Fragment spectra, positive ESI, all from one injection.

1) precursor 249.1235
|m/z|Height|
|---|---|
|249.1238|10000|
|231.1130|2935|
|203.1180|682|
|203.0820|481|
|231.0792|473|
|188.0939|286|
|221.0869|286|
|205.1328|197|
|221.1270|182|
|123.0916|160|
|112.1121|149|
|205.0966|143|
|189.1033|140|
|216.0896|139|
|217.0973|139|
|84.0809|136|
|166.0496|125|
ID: The ion is C13H17N2O3+. Retention 2.6 min.
Annotated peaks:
  84.0809 C5H10N+ (C8H7NO3 lost)
  112.1121 C7H14N+ (C6H3NO3 lost)
  123.0916 C7H11N2+ (C6H6O3 lost)
  166.0496 C8H8NO3+ (C5H9N lost)
  203.0820 C11H11N2O2+ (C2H6O lost)
  203.1180 C12H15N2O+ (CH2O2 lost)
  205.0966 C11H13N2O2+ (C2H4O lost)
  205.1328 C12H17N2O+ (CO2 lost)
  217.0973 C12H13N2O2+ (CH4O lost)
  231.1130 C13H15N2O2+ (H2O lost)
  249.1238 C13H17N2O3+ (precursor)

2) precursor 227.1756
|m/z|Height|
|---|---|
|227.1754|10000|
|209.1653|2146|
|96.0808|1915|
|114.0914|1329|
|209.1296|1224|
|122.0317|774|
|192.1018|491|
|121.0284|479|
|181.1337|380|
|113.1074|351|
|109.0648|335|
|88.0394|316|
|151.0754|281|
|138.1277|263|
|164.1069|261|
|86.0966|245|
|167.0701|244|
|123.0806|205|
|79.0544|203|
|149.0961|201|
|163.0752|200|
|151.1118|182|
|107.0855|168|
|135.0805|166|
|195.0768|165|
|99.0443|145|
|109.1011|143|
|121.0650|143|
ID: The ion is C12H23N2O2+. Retention 2.5 min.
Annotated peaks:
  79.0544 C6H7+ (C6H16N2O2 lost)
  86.0966 C5H12N+ (C7H11NO2 lost)
  88.0394 C3H6NO2+ (C9H17N lost)
  96.0808 C6H10N+ (C6H13NO2 lost)
  99.0443 C5H7O2+ (C7H16N2 lost)
  107.0855 C8H11+ (C4H12N2O2 lost)
  109.0648 C7H9O+ (C5H14N2O lost)
  109.1011 C8H13+ (C4H10N2O2 lost)
  113.1074 C6H13N2+ (C6H10O2 lost)
  114.0914 C6H12NO+ (C6H11NO lost)
  121.0284 C7H5O2+ (C5H18N2 lost)
  121.0650 C8H9O+ (C4H14N2O lost)
  123.0806 C8H11O+ (C4H12N2O lost)
  135.0805 C9H11O+ (C3H12N2O lost)
  138.1277 C9H16N+ (C3H7NO2 lost)
  149.0961 C10H13O+ (C2H10N2O lost)
  151.1118 C10H15O+ (C2H8N2O lost)
  164.1069 C10H14NO+ (C2H9NO lost)
  181.1337 C10H17N2O+ (C2H6O lost)
  209.1653 C12H21N2O+ (H2O lost)
  227.1754 C12H23N2O2+ (precursor)

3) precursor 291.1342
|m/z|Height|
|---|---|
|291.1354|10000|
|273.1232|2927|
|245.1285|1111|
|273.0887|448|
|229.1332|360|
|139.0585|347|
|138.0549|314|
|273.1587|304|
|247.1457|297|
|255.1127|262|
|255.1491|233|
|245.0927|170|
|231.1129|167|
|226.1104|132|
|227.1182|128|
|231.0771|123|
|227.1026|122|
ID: The ion is C15H19N2O4+. Retention 2.6 min.
Annotated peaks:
  138.0549 C7H8NO2+ (C8H11NO2 lost)
  227.1026 C10H15N2O4+ (C5H4 lost)
  227.1182 C14H15N2O+ (CH2O2 + H2O lost)
  229.1332 C14H17N2O+ (CH2O3 lost)
  231.0771 C12H11N2O3+ (C3H8O lost)
  231.1129 C13H15N2O2+ (C2H4O2 lost)
  245.0927 C13H13N2O3+ (C2H6O lost)
  245.1285 C14H17N2O2+ (CH2O2 lost)
  255.1127 C15H15N2O2+ (2 H2O lost)
  273.1232 C15H17N2O3+ (H2O lost)
  291.1354 C15H19N2O4+ (precursor)

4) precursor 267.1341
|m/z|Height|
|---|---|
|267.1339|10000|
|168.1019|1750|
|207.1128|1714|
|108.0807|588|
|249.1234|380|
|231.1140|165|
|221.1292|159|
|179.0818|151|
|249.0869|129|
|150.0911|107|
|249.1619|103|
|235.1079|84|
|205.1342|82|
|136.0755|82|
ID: Likely formula C13H18N2O4 ([M+H]+, ion C13H19N2O4+). Retention 2.7 min.
Annotated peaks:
  108.0807 C7H10N+ (C6H9NO4 lost)
  136.0755 C8H10NO+ (C5H9NO3 lost)
  150.0911 C9H12NO+ (C4H7NO3 lost)
  168.1019 C9H14NO2+ (C4H5NO2 lost)
  179.0818 C9H11N2O2+ (C4H8O2 lost)
  205.1342 C12H17N2O+ (CH2O3 lost)
  207.1128 C11H15N2O2+ (C2H4O2 lost)
  221.1292 C12H17N2O2+ (CH2O2 lost)
  235.1079 C12H15N2O3+ (CH4O lost)
  249.1234 C13H17N2O3+ (H2O lost)
  267.1339 C13H19N2O4+ (precursor)

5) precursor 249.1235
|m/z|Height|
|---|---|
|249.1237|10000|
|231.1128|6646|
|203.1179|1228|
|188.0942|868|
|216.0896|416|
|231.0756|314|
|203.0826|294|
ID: The ion is C13H17N2O3+. Retention 2.7 min.
Annotated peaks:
  188.0942 C11H12N2O+•
  203.1179 C12H15N2O+ (CH2O2 lost)
  231.1128 C13H15N2O2+ (H2O lost)
  249.1237 C13H17N2O3+ (precursor)

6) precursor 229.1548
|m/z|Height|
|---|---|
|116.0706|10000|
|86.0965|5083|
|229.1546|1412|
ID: Likely formula C11H20N2O3 ([M+H]+, ion C11H21N2O3+). Retention 2.6 min.
Annotated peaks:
  86.0965 C5H12N+ (C6H9NO3 lost)
  116.0706 C5H10NO2+ (C6H11NO lost)
  229.1546 C11H21N2O3+ (precursor)
Candidates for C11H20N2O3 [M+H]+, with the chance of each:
  H-Ile-Pro-OH, CCC(C)C(N)C(=O)N1CCCC1C(=O)O 29%
  Leucylproline, CC(C)CC(N)C(=O)N1CCCC1C(=O)O 17%
  none of these 54%

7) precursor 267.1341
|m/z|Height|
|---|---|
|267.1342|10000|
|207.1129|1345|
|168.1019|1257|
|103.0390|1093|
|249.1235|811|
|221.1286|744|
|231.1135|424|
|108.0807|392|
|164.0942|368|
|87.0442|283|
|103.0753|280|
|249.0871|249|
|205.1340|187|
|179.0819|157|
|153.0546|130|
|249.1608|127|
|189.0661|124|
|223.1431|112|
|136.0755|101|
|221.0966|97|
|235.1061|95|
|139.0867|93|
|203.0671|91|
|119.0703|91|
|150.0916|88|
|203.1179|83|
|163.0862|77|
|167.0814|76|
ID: Likely formula C13H18N2O4 ([M+H]+, ion C13H19N2O4+). Retention 2.6 min.
Annotated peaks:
  87.0442 C4H7O2+ (C9H12N2O2 lost)
  103.0390 C4H7O3+ (C9H12N2O lost)
  103.0753 C5H11O2+ (C8H8N2O2 lost)
  108.0807 C7H10N+ (C6H9NO4 lost)
  119.0703 C5H11O3+ (C8H8N2O lost)
  136.0755 C8H10NO+ (C5H9NO3 lost)
  139.0867 C7H11N2O+ (C6H8O3 lost)
  150.0916 C9H12NO+ (C4H7NO3 lost)
  153.0546 C8H9O3+ (C5H10N2O lost)
  163.0862 C9H11N2O+ (C4H8O3 lost)
  164.0942 C9H12N2O+•
  167.0814 C8H11N2O2+ (C5H8O2 lost)
  168.1019 C9H14NO2+ (C4H5NO2 lost)
  179.0819 C9H11N2O2+ (C4H8O2 lost)
  189.0661 C10H9N2O2+ (C3H10O2 lost)
  203.1179 C12H15N2O+ (CH2O2 + H2O lost)
  205.1340 C12H17N2O+ (CH2O3 lost)
  207.1129 C11H15N2O2+ (C2H4O2 lost)
  221.1286 C12H17N2O2+ (CH2O2 lost)
  223.1431 C12H19N2O2+ (CO2 lost)
  231.1135 C13H15N2O2+ (2 H2O lost)
  249.1235 C13H17N2O3+ (H2O lost)
  267.1342 C13H19N2O4+ (precursor)

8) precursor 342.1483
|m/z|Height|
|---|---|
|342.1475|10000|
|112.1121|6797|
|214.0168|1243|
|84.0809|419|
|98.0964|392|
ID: Sulpiride, CCN1CCCC1CNC(=O)c1cc(S(N)(=O)=O)ccc1OC; C15H23N3O4S, [M+H]+. No standard was run. Likely class: Benzene and substituted derivatives. Retention 2.6 min.
Annotated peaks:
  84.0809 C5H10N+
  98.0964 C6H12N+ from *C1CCCN1CC
  112.1121 C7H14N+ from *CC1CCCN1CC
  214.0168 C8H8NO4S+ from *C(=O)c1cc(S(N)(=O)=O)ccc1OC
  342.1475 C15H24N3O4S+ (precursor)
Candidates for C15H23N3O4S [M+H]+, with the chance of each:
  Sulpiride, CCN1CCCC1CNC(=O)c1cc(S(N)(=O)=O)ccc1OC 97%
  none of these 3%

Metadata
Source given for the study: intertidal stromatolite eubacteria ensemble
MS platform: Q Exactive
Material: pool water (dissolved organic matter)
Setting: stromatolite barrage pool
Method: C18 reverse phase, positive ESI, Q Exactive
Site: S10
Study: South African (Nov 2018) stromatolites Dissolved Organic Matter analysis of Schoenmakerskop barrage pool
